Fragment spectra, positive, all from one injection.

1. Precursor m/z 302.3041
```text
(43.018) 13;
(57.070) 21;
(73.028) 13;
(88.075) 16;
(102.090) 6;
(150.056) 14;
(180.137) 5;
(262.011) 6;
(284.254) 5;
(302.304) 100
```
Fragments: 88.075 C4H10NO+, 73.028 C3H5O2+, 57.070 C4H9+. Ion formula C18H40NO2+; adduct and structure open. RT 115.2 min.
Candidates for C18H36O2 [M+NH4]+, with the chance of each: 30% stearic acid, CCCCCCCCCCCCCCCCCC(=O)O | 3% 11,15-dimethyl-hexadecanoic acid, CC(C)CCCC(C)CCCCCCCCCC(=O)O | 67% none of these

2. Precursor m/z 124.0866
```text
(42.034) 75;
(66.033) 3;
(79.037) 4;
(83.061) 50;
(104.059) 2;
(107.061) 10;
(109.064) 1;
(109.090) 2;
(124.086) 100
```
Ion formula C6H10N3+; adduct and structure open. RT 115.3 min.

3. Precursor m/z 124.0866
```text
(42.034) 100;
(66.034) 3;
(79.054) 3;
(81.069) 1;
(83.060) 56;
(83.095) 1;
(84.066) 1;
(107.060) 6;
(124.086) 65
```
Main product ions: 107.060 C6H7N2+, 83.060 C4H7N2+, 42.034 C2H4N+. Ion formula C6H10N3+; adduct and structure open. RT 115.3 min.

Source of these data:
Source: Homo sapiens
MS platform: 6545 Q-TOF LC/MS
Study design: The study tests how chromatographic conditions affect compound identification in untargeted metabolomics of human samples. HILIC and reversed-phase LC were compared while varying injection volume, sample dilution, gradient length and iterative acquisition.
Dose: 10 uL injection
Title: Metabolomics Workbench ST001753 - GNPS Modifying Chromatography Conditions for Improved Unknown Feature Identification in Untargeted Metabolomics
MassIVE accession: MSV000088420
